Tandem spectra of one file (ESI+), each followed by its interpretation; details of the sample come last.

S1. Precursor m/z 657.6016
[655.476,6] | [312.296,22] | [311.293,100] = C20H39O2+ | [265.251,15] = C18H33O+ | [247.241,12] = C18H31+
[149.129,5] | [135.116,6] = C10H15+ | [97.101,4] = C7H13+ | [83.066,4]
-> Ion formula C40H81O6+; adduct and structure open. Another ion of the same compound would help confirm this. Retention time: 622 s.

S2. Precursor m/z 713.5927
[358.302,19] | [357.298,100] = C21H41O4+ | [340.294,13] | [339.288,66] = C21H39O3+ | [283.262,9] = C18H35O2+
[266.256,13] | [265.252,75] = C18H33O+ | [248.243,6] | [247.240,24] = C18H31+ | [184.075,5]
[165.162,5] = C12H21+ | [135.116,5] = C10H15+
-> Ion formula C42H81O8+; adduct and structure open. Likely class: Glycerolipids. Retention time: 591 s.

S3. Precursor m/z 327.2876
[327.292,30] | [282.249,24] | [281.244,52] = C18H33O2+ | [264.239,18] | [263.234,100] = C18H31O+
[245.225,53] = C18H29+ | [193.155,13] | [187.110,12] | [179.143,11] = C12H19O+ | [163.146,30] = C12H19+
[149.131,18] = C11H17+ | [135.117,18] = C10H15+ | [133.102,14] | [125.131,14] = C9H17+ | [121.102,12] = C9H13+
[119.086,17] = C9H11+ | [111.115,25] = C8H15+ | [109.100,12] = C8H13+ | [97.102,29] = C7H13+ | [95.086,23] = C7H11+
[83.086,22] = C6H11+ | [81.069,23] = C6H9+
-> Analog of FA 18:2 ethyl ester; mass difference +18.0106, +H2O. Ion formula C20H39O3+. Treat the relationship as a lead only. Retention time: 575 s.

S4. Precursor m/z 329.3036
[312.295,21] | [311.292,100] = C20H39O2+ | [266.255,7] | [265.251,35] = C18H33O+ | [248.246,7]
[247.239,27] = C18H31+ | [163.150,5] | [149.132,7] = C11H17+ | [139.112,5] = C9H15O+ | [135.116,14] = C10H15+
[125.095,5] = C8H13O+ | [121.100,5] = C9H13+ | [111.116,6] = C8H15+ | [97.063,5] = C6H9O+ | [95.085,5] = C7H11+
[83.086,6] = C6H11+ | [81.070,6] = C6H9+
-> Ion C20H41O3+, likely [M+H]+ of C20H40O3; structure open. Likely class: Fatty Acyls. Retention time: 621 s.
Ranked candidates for C20H40O3 [M+H]+: ethyl 12-hydroxyoctadecanoate, CCCCCCC(O)CCCCCCCCCCC(=O)OCC (9%) | ethyl 10-hydroxyoctadecanoate, CCCCCCCCC(O)CCCCCCCCC(=O)OCC (7%) | ethyl 9-hydroxyoctadecanoate, CCCCCCCCCC(O)CCCCCCCC(=O)OCC (6%) | not listed (78%)

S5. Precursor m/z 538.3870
[538.388,100] = precursor | [536.270,17] | [535.391,12] | [535.269,29] | [521.377,9]
[520.376,26] = C27H55NO6P+ | [478.326,7] = C24H49NO6P+ | [477.335,4] = C25H50O6P+ | [476.256,6] | [416.104,4]
[411.772,5] | [411.266,7] | [410.761,7] | [399.378,5] = C25H51O3+ | [398.366,16]
[397.369,70] = C25H49O3+ | [366.371,16] = C24H48NO+ | [343.193,4] | [239.197,4] = C15H27O2+ | [216.064,6]
[142.026,5] = C2H9NO4P+ | [96.088,4]
-> lysophosphatidylethanolamine; LPE 22:0; C27H56NO7P; [M+H]+. Retention time: 613 s.

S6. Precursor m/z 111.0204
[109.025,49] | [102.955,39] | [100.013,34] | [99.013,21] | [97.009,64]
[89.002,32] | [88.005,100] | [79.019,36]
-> Unknown. Retention time: 602 s.

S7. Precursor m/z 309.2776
[309.276,74] = precursor | [263.238,100] = C18H31O+ | [246.229,21] | [245.227,83] = C18H29+ | [189.166,20]
[175.153,19] | [149.129,16] | [147.113,18] | [137.131,13] = C10H17+ | [137.100,14]
[135.116,20] = C10H15+ | [133.101,25] = C10H13+ | [121.102,26] = C9H13+ | [119.086,12] = C9H11+ | [109.102,16] = C8H13+
[101.059,11] = C5H9O2+ | [97.098,29] | [96.089,11] | [95.084,18] = C7H11+ | [91.054,20] = C7H7+
[83.086,19] = C6H11+ | [81.070,33] = C6H9+
-> Ion C20H37O2+, likely [M+H]+ of C20H36O2; structure open. Likely class: Fatty Acyls. Retention time: 586 s.

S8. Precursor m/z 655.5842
[653.429,6] | [639.319,5] | [638.311,15] | [637.302,36] | [582.244,6]
[581.234,8] | [341.293,5] | [340.288,18] | [339.285,100] | [338.247,4]
[337.273,7] | [337.032,4] | [217.117,5] | [201.148,4] = C11H21O3+
-> Ion formula C38H80NaO6+; adduct and structure open. Retention time: 610 s.

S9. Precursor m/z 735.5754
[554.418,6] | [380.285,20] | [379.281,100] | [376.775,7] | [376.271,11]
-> Ion formula C42H80NaO8+; adduct and structure open. Likely class: Glycerolipids. Retention time: 580 s.

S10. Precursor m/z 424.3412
[422.273,9] | [408.318,18] | [407.314,100] = C25H43O4+ | [390.308,9] | [389.299,13]
[333.266,9] | [315.267,37] = C22H35O+ | [297.258,21] = C22H33+ | [205.160,12] | [203.179,15] = C15H23+
[191.182,10] | [163.107,8] | [147.117,14] = C11H15+ | [145.100,15] = C11H13+ | [137.131,12] = C10H17+
[135.115,10] = C10H15+ | [133.100,24] = C10H13+ | [121.100,11] = C9H13+ | [119.083,15] = C9H11+ | [109.102,11]
[95.085,16] = C7H11+ | [81.070,13] = C6H9+
-> Best ion formula, uncertain: C25H46NO4+. Retention time: 585 s.

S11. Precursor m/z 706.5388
[706.536,19] = precursor | [703.576,7] | [379.280,5] = C23H39O4+ | [350.300,11] | [184.072,100] = C5H15NO4P+
-> Fragments are those of a phosphatidylcholine. Mass fits PC 30:0, C38H76NO8P, as [M+H]+. Retention time: 598 s.

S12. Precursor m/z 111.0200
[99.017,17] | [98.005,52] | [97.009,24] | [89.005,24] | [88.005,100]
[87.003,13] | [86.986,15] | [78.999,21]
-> No annotation. Retention time: 599 s.

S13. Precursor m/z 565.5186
[548.511,5] | [547.508,15] = C36H67O3+ | [529.496,13] = C36H65O2+ | [284.266,11] | [283.262,84] = C18H35O2+
[266.254,14] | [265.251,100] = C18H33O+ | [247.241,16] = C18H31+ | [213.186,4] | [199.169,5] = C12H23O2+
[163.148,6] = C12H19+ | [153.126,5] = C10H17O+ | [149.132,5] = C11H17+ | [139.111,4] = C9H15O+ | [135.117,10] = C10H15+
[121.101,7] = C9H13+ | [97.100,7] = C7H13+ | [83.085,5] = C6H11+
-> Ion formula C36H69O4+; adduct and structure open. Likely class: Fatty Acyls. Retention time: 628 s.

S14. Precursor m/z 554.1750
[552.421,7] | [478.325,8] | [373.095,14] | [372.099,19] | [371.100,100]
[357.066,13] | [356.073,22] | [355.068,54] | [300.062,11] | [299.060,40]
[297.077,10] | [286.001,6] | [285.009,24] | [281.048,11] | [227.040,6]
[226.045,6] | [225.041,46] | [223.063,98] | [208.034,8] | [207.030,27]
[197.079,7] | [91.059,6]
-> Not annotated. Retention time: 625 s.

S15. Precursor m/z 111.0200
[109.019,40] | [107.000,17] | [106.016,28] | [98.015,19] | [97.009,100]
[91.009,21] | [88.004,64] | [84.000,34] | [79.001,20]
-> No annotation. Retention time: 639 s.

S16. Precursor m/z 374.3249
[358.304,11] | [357.300,57] = C21H41O4+ | [340.292,15] | [339.287,85] = C21H39O3+ | [339.218,10]
[321.207,6] | [283.260,11] = C18H35O2+ | [266.256,20] | [265.252,100] = C18H33O+ | [247.240,28] = C18H31+
[165.164,6] = C12H21+ | [149.130,9] | [135.116,13] = C10H15+ | [130.999,5] | [121.101,18] = C9H13+
[112.028,7] | [109.101,9] = C8H13+ | [107.086,6] = C8H11+ | [97.101,10] = C7H13+ | [95.086,6] = C7H11+
[83.086,9] = C6H11+ | [81.070,5] = C6H9+
-> Lipid MG 18:1 (C21H40O4, [M+NH4]+); chains and positions are not fixed. Retention time: 577 s.

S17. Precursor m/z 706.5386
[706.538,28] = precursor | [704.578,6] | [703.574,11] | [349.271,5] = C22H37O3+ | [185.075,6]
[184.072,100] = C5H15NO4P+
-> phosphatidylcholine; PC 30:0; C38H76NO8P; [M+H]+. Retention time: 633 s.

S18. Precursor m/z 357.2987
[357.299,28] = precursor | [340.291,13] | [339.288,59] = C21H39O3+ | [283.262,13] = C18H35O2+ | [266.254,20]
[265.251,100] = C18H33O+ | [248.245,5] | [247.240,33] = C18H31+ | [151.147,4] = C11H19+ | [149.131,6] = C11H17+
[135.116,13] = C10H15+ | [123.116,4] = C9H15+ | [121.100,13] = C9H13+ | [109.101,7] = C8H13+ | [97.101,6] = C7H13+
[95.085,8] = C7H11+ | [83.086,6] = C6H11+ | [81.070,6] = C6H9+
-> C21H40O4, seen as [M+H]+: MG 18:1. Compound class: monoacylglycerol. Retention time: 587 s.

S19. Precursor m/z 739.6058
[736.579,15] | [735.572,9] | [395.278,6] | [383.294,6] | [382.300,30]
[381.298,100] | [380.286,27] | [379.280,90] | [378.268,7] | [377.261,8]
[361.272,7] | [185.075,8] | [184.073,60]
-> Not annotated. Retention time: 631 s.

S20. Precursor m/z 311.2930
[311.293,100] = precursor | [266.255,7] | [265.251,52] = C18H33O+ | [248.243,9] | [247.241,42] = C18H31+
[177.163,5] | [163.147,8] = C12H19+ | [149.131,7] = C11H17+ | [137.131,5] = C10H17+ | [135.115,10] = C10H15+
[125.132,5] = C9H17+ | [125.095,4] = C8H13O+ | [121.100,10] = C9H13+ | [111.115,5] = C8H15+ | [111.080,6] = C7H11O+
[109.101,6] = C8H13+ | [97.101,13] = C7H13+ | [97.066,5] = C6H9O+ | [95.086,10] = C7H11+ | [85.101,7] = C6H13+
[83.086,6] = C6H11+ | [81.071,5] = C6H9+
-> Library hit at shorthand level: FA 18:1 ethyl ester | C20H38O2 | [M+H]+. The chain is known only by its carbons and double bonds. (fatty acid ester). Retention time: 621 s.

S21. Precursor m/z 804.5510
[804.552,53] = precursor | [746.476,6] | [745.474,18] = C43H70O8P+ | [622.485,11] | [621.486,24]
[185.075,5] | [184.073,100] = C5H15NO4P+ | [146.980,18] | [86.096,5] = C5H12N+
-> Lipid PC 38:7 (C46H78NO8P, [M+H]+); chains and positions are not fixed. Retention time: 607 s.

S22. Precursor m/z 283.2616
[283.263,37] = precursor | [266.254,45] | [265.252,100] = C18H33O+ | [248.242,37] | [247.241,67] = C18H31+
[206.199,30] | [185.150,26] | [177.161,27] | [167.142,30] = C11H19O+ | [157.121,27] = C9H17O2+
[149.131,65] = C11H17+ | [135.115,41] = C10H15+ | [129.090,37] = C7H13O2+ | [125.096,38] = C8H13O+ | [123.116,28] = C9H15+
[111.117,28] = C8H15+ | [111.081,25] = C7H11O+ | [97.102,27] = C7H13+ | [95.082,34] | [85.101,51] = C6H13+
[83.085,37] = C6H11+ | [81.069,35] = C6H9+
-> Ion formula C18H35O2+; adduct and structure open. Retention time: 627 s.

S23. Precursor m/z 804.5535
[804.556,44] = precursor | [749.508,6] = C43H74O8P+ | [746.477,6] = C42H69NO8P+ | [745.481,11] = C43H70O8P+ | [625.516,8]
[622.491,8] | [621.485,20] | [599.505,6] = C39H67O4+ | [185.073,6] | [184.072,100] = C5H15NO4P+
[146.981,17] | [124.999,5] = C2H6O4P+ | [86.096,4] = C5H12N+
-> Lipid PC 38:7 (C46H78NO8P, [M+H]+); chains and positions are not fixed. Retention time: 633 s.

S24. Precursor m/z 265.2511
[265.251,100] = precursor | [248.244,2] | [247.240,14] = C18H31+ | [165.161,2] | [163.144,1]
[151.147,3] = C11H19+ | [149.132,2] = C11H17+ | [143.140,1] | [135.116,10] = C10H15+ | [125.134,2]
[121.100,10] = C9H13+ | [111.116,2] = C8H15+ | [109.101,3] = C8H13+ | [107.085,3] = C8H11+ | [97.103,7]
[97.068,2] | [96.088,1] | [95.086,8] = C7H11+ | [86.103,1] | [83.086,2] = C6H11+
[81.070,6] = C6H9+ | [79.054,2] = C6H7+
-> Ion formula C18H33O+; adduct and structure open. Likely class: Fatty Acyls. May be an in-source fragment. Retention time: 589 s.

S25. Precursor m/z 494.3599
[494.360,100] = precursor | [491.369,2] | [478.353,2] | [477.343,2] | [476.356,4]
[453.330,8] = C23H50O6P+ | [451.328,2] | [420.321,3] = C22H47NO4P+ | [341.364,3] | [340.357,12] = C22H46NO+
[323.348,14] | [322.344,34] = C22H44N+ | [155.008,4] = C3H8O5P+ | [142.027,2]
-> Lipid LPE O-20:1 (C25H52NO6P, [M+H]+); chains and positions are not fixed. Retention time: 575 s.

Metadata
Source: Mus musculus
Mass spectrometer: maXis
Study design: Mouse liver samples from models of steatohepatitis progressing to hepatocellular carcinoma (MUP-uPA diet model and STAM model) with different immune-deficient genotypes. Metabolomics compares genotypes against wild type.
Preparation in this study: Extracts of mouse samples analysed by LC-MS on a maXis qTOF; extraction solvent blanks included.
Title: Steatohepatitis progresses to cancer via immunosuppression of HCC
